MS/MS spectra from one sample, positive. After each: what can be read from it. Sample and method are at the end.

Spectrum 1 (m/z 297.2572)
mass: 297.2565 i: 1000 ion: C22H33+ (precursor), mass: 95.0859 i: 109 ion: C7H11+, mass: 187.1481 i: 93 ion: C14H19+, mass: 241.1944 i: 87 ion: C18H25+, mass: 135.1167 i: 78 ion: C10H15+, mass: 109.1014 i: 76 ion: C8H13+, mass: 201.1637 i: 73 ion: C15H21+, mass: 227.1789 i: 73 ion: C17H23+, mass: 149.1321 i: 58 ion: C11H17+, mass: 107.0858 i: 55 ion: C8H11+, mass: 121.1012 i: 52 ion: C9H13+, mass: 81.0704 i: 47 ion: C6H9+, mass: 161.1325 i: 44 ion: C12H17+, mass: 93.0703 i: 42 ion: C7H9+, mass: 105.0700 i: 41 ion: C8H9+, mass: 213.1642 i: 40 ion: C16H21+, mass: 147.1166 i: 39 ion: C11H15+, mass: 175.1479 i: 39 ion: C13H19+, mass: 159.1167 i: 36 ion: C12H15+, mass: 279.2097 i: 34, mass: 163.1480 i: 33 ion: C12H19+, mass: 145.1013 i: 33 ion: C11H13+, mass: 215.1787 i: 32 ion: C16H23+, mass: 185.1326 i: 31 ion: C14H17+, mass: 133.1013 i: 31 ion: C10H13+, mass: 119.0853 i: 31 ion: C9H11+, mass: 173.1324 i: 30 ion: C13H17+, mass: 255.2106 i: 28 ion: C19H27+
Call: Composition C22H33+; not identified further. Elutes at 5.7 min.

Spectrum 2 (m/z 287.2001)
mass: 287.2001 i: 1000 ion: C19H27O2+ (precursor), mass: 227.1790 i: 203 ion: C17H23+, mass: 269.1891 i: 145, mass: 145.1010 i: 79 ion: C11H13+, mass: 95.0859 i: 76 ion: C7H11+, mass: 270.2791 i: 73, mass: 60.0451 i: 73, mass: 251.1790 i: 65 ion: C19H23+, mass: 159.1170 i: 62 ion: C12H15+, mass: 105.0702 i: 60 ion: C8H9+, mass: 81.0704 i: 59 ion: C6H9+, mass: 107.0859 i: 58 ion: C8H11+, mass: 133.1015 i: 53 ion: C10H13+, mass: 131.0853 i: 51 ion: C10H11+, mass: 173.1314 i: 51, mass: 121.1014 i: 48 ion: C9H13+, mass: 119.0857 i: 43 ion: C9H11+, mass: 93.0703 i: 41 ion: C7H9+, mass: 135.1166 i: 41 ion: C10H15+, mass: 171.1166 i: 30 ion: C13H15+, mass: 187.1477 i: 30 ion: C14H19+, mass: 193.1221 i: 27 ion: C12H17O2+, mass: 157.1013 i: 27 ion: C12H13+, mass: 147.1166 i: 26 ion: C11H15+, mass: 195.1173 i: 25, mass: 241.1955 i: 25 ion: C18H25+, mass: 240.2684 i: 24, mass: 209.1325 i: 24 ion: C16H17+
Call: Composition C19H27O2+; not identified further. Elutes at 5.8 min.

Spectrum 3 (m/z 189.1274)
mass: 189.1274 i: 1000 ion: C13H17O+ (precursor), mass: 133.1012 i: 151 ion: C10H13+, mass: 174.1041 i: 120 ion: C12H14O+•, mass: 162.0550 i: 96, mass: 119.0853 i: 86 ion: C9H11+, mass: 147.1176 i: 77 ion: C11H15+, mass: 105.0704 i: 72 ion: C8H9+, mass: 149.0230 i: 59, mass: 122.0656 i: 48, mass: 107.8753 i: 44, mass: 61.9575 i: 44
Call: Composition C13H17O+; not identified further. Elutes at 5.6 min.
Structure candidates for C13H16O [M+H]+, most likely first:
- 9-methylidenetricyclo[6.2.2.01,6]dodec-5-en-4-one, C=C1CC23CCC(=O)C=C2CC1CC3 (0.11)
- 2,5,6,7-tetramethyl-2,3-dihydroinden-1-one, Cc1cc2c(c(C)c1C)C(=O)C(C)C2 (in silico) (0.03)
- not listed (0.86)

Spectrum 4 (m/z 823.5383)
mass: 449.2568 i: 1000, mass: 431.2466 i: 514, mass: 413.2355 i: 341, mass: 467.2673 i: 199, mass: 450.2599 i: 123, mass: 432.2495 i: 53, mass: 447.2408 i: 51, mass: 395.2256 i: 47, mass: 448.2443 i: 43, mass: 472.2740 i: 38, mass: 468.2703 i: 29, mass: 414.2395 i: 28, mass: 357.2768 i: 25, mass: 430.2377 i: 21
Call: No annotation. Elutes at 5.8 min.

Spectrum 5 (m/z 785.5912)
mass: 357.2782 i: 1000 ion: C24H37O2+, mass: 339.2675 i: 121 ion: C24H35O+, mass: 358.2816 i: 107, mass: 135.1167 i: 83 ion: C10H15+, mass: 215.1789 i: 78 ion: C16H23+, mass: 161.1322 i: 59 ion: C12H17+, mass: 195.1378 i: 58 ion: C12H19O2+, mass: 221.1534 i: 56 ion: C14H21O2+, mass: 147.1165 i: 53 ion: C11H15+, mass: 321.2571 i: 52 ion: C24H33+, mass: 81.0704 i: 51 ion: C6H9+, mass: 149.1324 i: 50 ion: C11H17+, mass: 163.1479 i: 49 ion: C12H19+, mass: 175.1480 i: 48 ion: C13H19+, mass: 247.1690 i: 48 ion: C16H23O2+, mass: 243.2103 i: 45 ion: C18H27+, mass: 95.0860 i: 43 ion: C7H11+, mass: 121.1013 i: 42 ion: C9H13+, mass: 107.0858 i: 41 ion: C8H11+, mass: 229.1948 i: 35, mass: 109.1012 i: 34, mass: 275.2000 i: 33, mass: 201.1635 i: 31, mass: 203.1787 i: 30, mass: 261.1846 i: 29, mass: 181.1215 i: 28, mass: 235.1691 i: 27, mass: 189.1640 i: 25
Call: Composition C48H81O8+; not identified further. Likely class: Steroids and steroid derivatives. Elutes at 5.8 min.
Structure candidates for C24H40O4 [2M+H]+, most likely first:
- Deoxycholic acid, CC(CCC(=O)O)C1CCC2C3CCC4CC(O)CCC4(C)C3CC(O)C12C (0.30)
- ChenoDeoxyCholic acid, CC(CCC(=O)O)C1CCC2C3C(O)CC4CC(O)CCC4(C)C3CCC12C (0.14)
- Hyodeoxycholic acid, CC(CCC(=O)O)C1CCC2C3CC(O)C4CC(O)CCC4(C)C3CCC12C (0.07)
- 1beta,3alpha-Dihydroxy-5beta-cholan-24-oic Acid, CC(CCC(=O)O)C1CCC2C3CCC4CC(O)CC(O)C4(C)C3CCC12C (0.04)
- CC(CCC(=O)O)C1CCC2C3CCC4CC(O)CCC4(C)C3C(O)CC12C (0.04)
- not listed (0.41)

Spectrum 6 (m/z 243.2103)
mass: 243.2104 i: 1000 ion: C18H27+ (precursor), mass: 147.1167 i: 142 ion: C11H15+, mass: 187.1481 i: 142 ion: C14H19+, mass: 95.0859 i: 131 ion: C7H11+, mass: 81.0704 i: 130 ion: C6H9+, mass: 135.1167 i: 125 ion: C10H15+, mass: 149.1323 i: 105 ion: C11H17+, mass: 133.1011 i: 99 ion: C10H13+, mass: 161.1324 i: 89 ion: C12H17+, mass: 121.1012 i: 80 ion: C9H13+, mass: 109.1013 i: 80 ion: C8H13+, mass: 107.0857 i: 79 ion: C8H11+, mass: 173.1324 i: 76 ion: C13H17+, mass: 201.1636 i: 65 ion: C15H21+, mass: 105.0701 i: 55 ion: C8H9+, mass: 93.0703 i: 53 ion: C7H9+, mass: 119.0856 i: 46 ion: C9H11+, mass: 145.1008 i: 42 ion: C11H13+, mass: 159.1163 i: 41 ion: C12H15+, mass: 225.1631 i: 36, mass: 131.0855 i: 27 ion: C10H11+, mass: 163.1484 i: 25 ion: C12H19+, mass: 215.1790 i: 24 ion: C16H23+, mass: 67.0549 i: 22 ion: C5H7+, mass: 91.0547 i: 21 ion: C7H7+, mass: 79.0549 i: 19 ion: C6H7+, mass: 175.1478 i: 17 ion: C13H19+, mass: 123.1171 i: 16 ion: C9H15+
Call: Composition C18H27+; not identified further. Elutes at 5.7 min.

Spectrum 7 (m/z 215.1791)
mass: 215.1792 i: 1000 ion: C16H23+ (precursor), mass: 133.1012 i: 144 ion: C10H13+, mass: 159.1167 i: 136 ion: C12H15+, mass: 119.0857 i: 103 ion: C9H11+, mass: 107.0858 i: 96 ion: C8H11+, mass: 145.1009 i: 96 ion: C11H13+, mass: 105.0702 i: 90 ion: C8H9+, mass: 95.0859 i: 88 ion: C7H11+, mass: 121.1012 i: 85 ion: C9H13+, mass: 173.1323 i: 78 ion: C13H17+, mass: 81.0703 i: 45 ion: C6H9+, mass: 109.1014 i: 43 ion: C8H13+, mass: 93.0703 i: 43 ion: C7H9+, mass: 147.1166 i: 40 ion: C11H15+, mass: 131.0855 i: 35 ion: C10H11+, mass: 187.1480 i: 35 ion: C14H19+, mass: 135.1165 i: 29 ion: C10H15+, mass: 91.0546 i: 20 ion: C7H7+, mass: 83.0862 i: 17 ion: C6H11+, mass: 79.0548 i: 17 ion: C6H7+, mass: 67.0548 i: 13 ion: C5H7+, mass: 69.0705 i: 13 ion: C5H9+, mass: 117.0696 i: 8 ion: C9H9+, mass: 123.1169 i: 7 ion: C9H15+, mass: 160.1198 i: 6, mass: 55.0549 i: 6 ion: C4H7+, mass: 174.1355 i: 6, mass: 146.1045 i: 5
Call: Composition C16H23+; not identified further. Elutes at 5.7 min.

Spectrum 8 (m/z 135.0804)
mass: 135.0804 i: 1000 ion: C9H11O+ (precursor), mass: 107.0858 i: 170 ion: C8H11+, mass: 79.0548 i: 129 ion: C6H7+, mass: 91.0547 i: 101 ion: C7H7+, mass: 105.0703 i: 70 ion: C8H9+, mass: 109.0651 i: 41 ion: C7H9O+, mass: 93.0702 i: 18 ion: C7H9+, mass: 119.0606 i: 13, mass: 108.0894 i: 12, mass: 115.0544 i: 10, mass: 67.0549 i: 9 ion: C5H7+, mass: 117.0699 i: 6, mass: 95.0496 i: 6, mass: 107.0493 i: 6
Call: Composition C9H11O+; not identified further. Elutes at 5.6 min.

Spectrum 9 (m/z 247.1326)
mass: 229.1221 i: 1000 ion: C15H17O2+, mass: 187.1117 i: 736 ion: C13H15O+, mass: 247.1326 i: 588 ion: C15H19O3+ (precursor), mass: 201.1272 i: 579 ion: C14H17O+, mass: 99.0444 i: 464 ion: C5H7O2+, mass: 159.1167 i: 336 ion: C12H15+, mass: 185.0960 i: 296 ion: C13H13O+, mass: 145.0647 i: 286 ion: C10H9O+, mass: 133.0649 i: 192 ion: C9H9O+, mass: 119.0857 i: 190 ion: C9H11+, mass: 211.1115 i: 163 ion: C15H15O+, mass: 101.0601 i: 162 ion: C5H9O2+, mass: 183.1167 i: 155 ion: C14H15+, mass: 169.1011 i: 149 ion: C13H13+, mass: 173.0961 i: 132 ion: C12H13O+, mass: 121.0650 i: 126 ion: C8H9O+, mass: 149.0597 i: 126 ion: C9H9O2+, mass: 124.0871 i: 100, mass: 105.0702 i: 95 ion: C8H9+, mass: 172.0879 i: 95, mass: 173.1325 i: 94 ion: C13H17+, mass: 81.0705 i: 87 ion: C6H9+, mass: 147.0804 i: 87 ion: C10H11O+, mass: 159.0804 i: 87 ion: C11H11O+, mass: 131.0856 i: 77 ion: C10H11+, mass: 137.0598 i: 75 ion: C8H9O2+, mass: 71.0498 i: 72 ion: C4H7O+, mass: 129.0546 i: 69 ion: C6H9O3+
Call: Composition C15H19O3+; not identified further. Elutes at 5.6 min.

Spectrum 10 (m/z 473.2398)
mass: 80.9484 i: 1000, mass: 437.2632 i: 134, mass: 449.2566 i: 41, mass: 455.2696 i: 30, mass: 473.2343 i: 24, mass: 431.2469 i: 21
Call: Not annotated. Elutes at 5.7 min.

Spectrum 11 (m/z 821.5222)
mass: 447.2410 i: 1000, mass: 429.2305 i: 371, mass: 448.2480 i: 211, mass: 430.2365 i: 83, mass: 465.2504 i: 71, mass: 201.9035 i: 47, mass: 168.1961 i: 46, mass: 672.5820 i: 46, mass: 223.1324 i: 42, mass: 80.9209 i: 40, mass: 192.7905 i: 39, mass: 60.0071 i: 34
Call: Unassigned. Elutes at 5.8 min.

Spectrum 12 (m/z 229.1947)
mass: 229.1948 i: 1000 ion: C17H25+ (precursor), mass: 173.1324 i: 119 ion: C13H17+, mass: 133.1011 i: 101 ion: C10H13+, mass: 147.1167 i: 95 ion: C11H15+, mass: 135.1167 i: 89 ion: C10H15+, mass: 121.1013 i: 87 ion: C9H13+, mass: 95.0859 i: 83 ion: C7H11+, mass: 107.0858 i: 83 ion: C8H11+, mass: 119.0857 i: 83 ion: C9H11+, mass: 81.0704 i: 81 ion: C6H9+, mass: 159.1165 i: 77 ion: C12H15+, mass: 187.1481 i: 71 ion: C14H19+, mass: 105.0701 i: 70 ion: C8H9+, mass: 93.0703 i: 64 ion: C7H9+, mass: 145.1010 i: 59 ion: C11H13+, mass: 149.1323 i: 48 ion: C11H17+, mass: 109.1015 i: 41 ion: C8H13+, mass: 201.1636 i: 35 ion: C15H21+, mass: 211.1480 i: 31, mass: 131.0853 i: 30 ion: C10H11+, mass: 67.0548 i: 23 ion: C5H7+, mass: 161.1333 i: 19 ion: C12H17+, mass: 91.0545 i: 19 ion: C7H7+, mass: 79.0547 i: 16 ion: C6H7+, mass: 169.1011 i: 14, mass: 123.1165 i: 13 ion: C9H15+, mass: 117.0695 i: 12 ion: C9H9+, mass: 83.0860 i: 11 ion: C6H11+
Call: Composition C17H25+; not identified further. Elutes at 5.7 min.

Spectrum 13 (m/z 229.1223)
mass: 229.1224 i: 1000 ion: C15H17O2+ (precursor), mass: 185.0960 i: 520 ion: C13H13O+, mass: 187.1116 i: 396 ion: C13H15O+, mass: 201.1275 i: 369 ion: C14H17O+, mass: 211.1116 i: 234 ion: C15H15O+, mass: 159.1163 i: 167 ion: C12H15+, mass: 183.1167 i: 166 ion: C14H15+, mass: 145.0644 i: 140 ion: C10H9O+, mass: 169.1011 i: 134 ion: C13H13+, mass: 173.0963 i: 109 ion: C12H13O+, mass: 145.1012 i: 95 ion: C11H13+, mass: 81.0706 i: 82 ion: C6H9+, mass: 159.0804 i: 79 ion: C11H11O+, mass: 133.0644 i: 71 ion: C9H9O+, mass: 109.0648 i: 64 ion: C7H9O+, mass: 172.0887 i: 62 ion: C12H12O+•, mass: 173.1329 i: 61 ion: C13H17+, mass: 121.0647 i: 56 ion: C8H9O+, mass: 137.0598 i: 53 ion: C8H9O2+, mass: 202.1311 i: 51, mass: 67.0547 i: 51 ion: C5H7+, mass: 149.0581 i: 48, mass: 131.0860 i: 46 ion: C10H11+, mass: 196.0883 i: 44
Call: Composition C15H17O2+; not identified further. Elutes at 5.6 min.

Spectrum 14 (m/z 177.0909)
mass: 177.0909 i: 1000 ion: C11H13O2+ (precursor), mass: 149.0962 i: 176 ion: C10H13O+, mass: 121.0650 i: 144 ion: C8H9O+, mass: 119.0496 i: 58 ion: C8H7O+, mass: 159.0803 i: 49 ion: C11H11O+, mass: 131.0857 i: 37 ion: C10H11+, mass: 162.0680 i: 29 ion: C10H10O2+•, mass: 107.0854 i: 25 ion: C8H11+, mass: 109.0648 i: 22 ion: C7H9O+, mass: 91.0548 i: 21 ion: C7H7+, mass: 121.1012 i: 20 ion: C9H13+, mass: 137.0595 i: 19 ion: C8H9O2+, mass: 93.0702 i: 16 ion: C7H9+, mass: 97.0286 i: 15 ion: C5H5O2+, mass: 133.1011 i: 14 ion: C10H13+, mass: 159.1167 i: 13, mass: 83.0134 i: 13 ion: C4H3O2+, mass: 107.0494 i: 11 ion: C7H7O+, mass: 163.0024 i: 11, mass: 69.0339 i: 10 ion: C4H5O+, mass: 105.0699 i: 10 ion: C8H9+, mass: 165.1152 i: 10, mass: 81.0703 i: 9 ion: C6H9+, mass: 58.0659 i: 9, mass: 56.0221 i: 7
Call: Likely formula C11H12O2 ([M+H]+, ion C11H13O2+). Elutes at 5.6 min.

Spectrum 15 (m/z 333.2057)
mass: 177.0909 i: 1000 ion: C11H13O2+, mass: 191.1066 i: 841 ion: C12H15O2+, mass: 151.0754 i: 626 ion: C9H11O2+, mass: 205.1220 i: 364 ion: C13H17O2+, mass: 333.2050 i: 183 ion: C20H29O4+ (precursor), mass: 189.0914 i: 105 ion: C12H13O2+, mass: 203.1069 i: 101 ion: C13H15O2+, mass: 297.1841 i: 90, mass: 315.1969 i: 63 ion: C20H27O3+, mass: 165.0914 i: 61 ion: C10H13O2+, mass: 145.1013 i: 50 ion: C11H13+, mass: 179.0264 i: 43, mass: 233.0530 i: 42, mass: 172.0967 i: 41, mass: 109.1016 i: 40 ion: C8H13+, mass: 233.1741 i: 36
Call: Likely formula C20H28O4 ([M+H]+, ion C20H29O4+). Elutes at 5.7 min.
Structure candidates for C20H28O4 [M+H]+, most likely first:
- 7'-carboxy-gamma-tocotrienol, CC(=CCCC1(C)CCc2cc(O)c(C)c(C)c2O1)CCC(=O)O (0.39)
- CCOC(=O)C(C)=CCCC1(C)CCc2cc(O)c(C)c(C)c2O1 (0.11)
- not listed (0.50)

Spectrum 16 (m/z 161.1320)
mass: 161.1324 i: 1000 ion: C12H17+ (precursor), mass: 119.0856 i: 485 ion: C9H11+, mass: 105.0702 i: 430 ion: C8H9+, mass: 133.1012 i: 336 ion: C10H13+, mass: 81.0704 i: 137 ion: C6H9+, mass: 91.0546 i: 133 ion: C7H7+, mass: 93.0703 i: 90 ion: C7H9+, mass: 67.0549 i: 45 ion: C5H7+, mass: 95.0859 i: 43 ion: C7H11+, mass: 69.0705 i: 41 ion: C5H9+, mass: 79.0548 i: 33 ion: C6H7+, mass: 107.0857 i: 26 ion: C8H11+, mass: 120.0885 i: 21, mass: 134.1045 i: 19, mass: 55.0550 i: 16, mass: 106.0732 i: 15, mass: 143.0852 i: 13, mass: 117.0699 i: 12, mass: 159.1169 i: 11
Call: Composition C12H17+; not identified further. Elutes at 5.8 min.

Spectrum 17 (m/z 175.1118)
mass: 175.1116 i: 1000 ion: C12H15O+ (precursor), mass: 147.1168 i: 195 ion: C11H15+, mass: 119.0858 i: 194 ion: C9H11+, mass: 133.1013 i: 121 ion: C10H13+, mass: 160.0883 i: 92 ion: C11H12O+•, mass: 151.9383 i: 88, mass: 105.0700 i: 87 ion: C8H9+, mass: 93.0703 i: 70 ion: C7H9+, mass: 95.0858 i: 65 ion: C7H11+, mass: 107.0858 i: 59 ion: C8H11+, mass: 157.1015 i: 44 ion: C12H13+
Call: Composition C12H15O+; not identified further. Elutes at 5.7 min.

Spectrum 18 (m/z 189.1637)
mass: 189.1636 i: 1000 ion: C14H21+ (precursor), mass: 95.0859 i: 307 ion: C7H11+, mass: 133.1011 i: 283 ion: C10H13+, mass: 107.0857 i: 199 ion: C8H11+, mass: 81.0704 i: 193 ion: C6H9+, mass: 93.0702 i: 157 ion: C7H9+, mass: 147.1166 i: 148 ion: C11H15+, mass: 119.0856 i: 131 ion: C9H11+, mass: 105.0701 i: 112 ion: C8H9+, mass: 161.1323 i: 102 ion: C12H17+, mass: 109.1014 i: 99 ion: C8H13+, mass: 121.1012 i: 49 ion: C9H13+, mass: 91.0546 i: 46 ion: C7H7+, mass: 67.0549 i: 31 ion: C5H7+, mass: 79.0547 i: 27 ion: C6H7+, mass: 171.1167 i: 20, mass: 145.1006 i: 19 ion: C11H13+, mass: 69.0704 i: 16 ion: C5H9+, mass: 143.0856 i: 15, mass: 134.1040 i: 15, mass: 131.0849 i: 11, mass: 108.0891 i: 11, mass: 96.0892 i: 10, mass: 55.0549 i: 10, mass: 97.1014 i: 9, mass: 156.0931 i: 8, mass: 148.1199 i: 7, mass: 123.1169 i: 7
Call: Composition C14H21+; not identified further. Elutes at 5.7 min.

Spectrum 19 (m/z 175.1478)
mass: 175.1480 i: 1000 ion: C13H19+ (precursor), mass: 119.0856 i: 302 ion: C9H11+, mass: 133.1011 i: 293 ion: C10H13+, mass: 81.0704 i: 249 ion: C6H9+, mass: 105.0701 i: 231 ion: C8H9+, mass: 147.1166 i: 223 ion: C11H15+, mass: 95.0859 i: 178 ion: C7H11+, mass: 93.0703 i: 174 ion: C7H9+, mass: 91.0546 i: 77 ion: C7H7+, mass: 107.0857 i: 63 ion: C8H11+, mass: 79.0547 i: 39 ion: C6H7+, mass: 67.0549 i: 30 ion: C5H7+, mass: 109.1014 i: 25 ion: C8H13+, mass: 157.1011 i: 22, mass: 55.0550 i: 17 ion: C4H7+, mass: 69.0705 i: 15 ion: C5H9+, mass: 120.0887 i: 15, mass: 134.1040 i: 15, mass: 148.1200 i: 13, mass: 131.0856 i: 12, mass: 83.0860 i: 11, mass: 106.0734 i: 10, mass: 96.0892 i: 9, mass: 82.0737 i: 9, mass: 173.1322 i: 9, mass: 142.0780 i: 7, mass: 121.1013 i: 7
Call: Composition C13H19+; not identified further. Elutes at 5.7 min.

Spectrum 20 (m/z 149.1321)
mass: 149.1324 i: 1000 ion: C11H17+ (precursor), mass: 93.0703 i: 625 ion: C7H9+, mass: 107.0858 i: 483 ion: C8H11+, mass: 81.0704 i: 326 ion: C6H9+, mass: 121.1012 i: 301 ion: C9H13+, mass: 79.0548 i: 160 ion: C6H7+, mass: 105.0701 i: 99 ion: C8H9+, mass: 69.0705 i: 81 ion: C5H9+, mass: 67.0548 i: 74 ion: C5H7+, mass: 91.0546 i: 53 ion: C7H7+, mass: 131.0854 i: 43, mass: 55.0186 i: 43, mass: 106.0732 i: 41, mass: 95.0859 i: 37 ion: C7H11+, mass: 55.0550 i: 30 ion: C4H7+, mass: 120.0890 i: 29, mass: 105.0338 i: 25, mass: 94.0737 i: 23, mass: 83.0860 i: 21, mass: 108.0889 i: 21, mass: 119.0855 i: 20, mass: 95.0495 i: 19, mass: 121.0285 i: 18, mass: 92.0580 i: 16, mass: 122.1045 i: 15, mass: 82.0735 i: 14
Call: Composition C11H17+; not identified further. Elutes at 5.8 min.

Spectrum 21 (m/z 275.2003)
mass: 275.2002 i: 1000 ion: C18H27O2+ (precursor), mass: 147.1167 i: 313 ion: C11H15+, mass: 161.1322 i: 265 ion: C12H17+, mass: 133.1011 i: 260 ion: C10H13+, mass: 81.0704 i: 208 ion: C6H9+, mass: 95.0859 i: 203 ion: C7H11+, mass: 121.1012 i: 202 ion: C9H13+, mass: 135.1167 i: 186 ion: C10H15+, mass: 257.1891 i: 184, mass: 107.0857 i: 177 ion: C8H11+, mass: 105.0702 i: 172 ion: C8H9+, mass: 119.0857 i: 169 ion: C9H11+, mass: 239.1789 i: 169 ion: C18H23+, mass: 215.1792 i: 160 ion: C16H23+, mass: 109.1015 i: 149 ion: C8H13+, mass: 93.0703 i: 125 ion: C7H9+, mass: 159.1167 i: 106 ion: C12H15+, mass: 145.1009 i: 96 ion: C11H13+, mass: 193.1218 i: 92 ion: C12H17O2+, mass: 167.1067 i: 91 ion: C10H15O2+, mass: 175.1479 i: 83 ion: C13H19+, mass: 149.0958 i: 80 ion: C10H13O+, mass: 153.0906 i: 79 ion: C9H13O2+, mass: 179.1062 i: 77 ion: C11H15O2+, mass: 85.0652 i: 67 ion: C5H9O+, mass: 67.0549 i: 65 ion: C5H7+, mass: 181.1221 i: 62 ion: C11H17O2+, mass: 101.0599 i: 60 ion: C5H9O2+
Call: Composition C18H27O2+; not identified further. Likely class: Fatty Acyls. Elutes at 5.7 min.

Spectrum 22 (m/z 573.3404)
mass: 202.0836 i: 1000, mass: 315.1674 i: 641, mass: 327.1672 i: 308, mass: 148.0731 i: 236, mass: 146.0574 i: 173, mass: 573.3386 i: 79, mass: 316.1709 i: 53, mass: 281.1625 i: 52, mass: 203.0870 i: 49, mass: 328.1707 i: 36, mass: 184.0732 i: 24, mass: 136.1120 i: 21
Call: No annotation. Elutes at 5.8 min.

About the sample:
Organism: Rattus norvegicus
MS platform: Q Exactive
Preparation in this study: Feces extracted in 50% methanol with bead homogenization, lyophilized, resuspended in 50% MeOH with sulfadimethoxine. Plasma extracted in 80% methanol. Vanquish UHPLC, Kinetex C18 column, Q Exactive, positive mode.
Strain: Sprague Dawley
Material: feces
Latitude and longitude as deposited: 42.06 N, 87.67 W
Sleep: ad libitum
Treatment: control diet
Time: time point 3
Extract: methanol-water methanol-water (1:1)
Method: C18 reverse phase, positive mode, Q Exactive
Dataset: ONR Primary - Stool and Plasma
Repository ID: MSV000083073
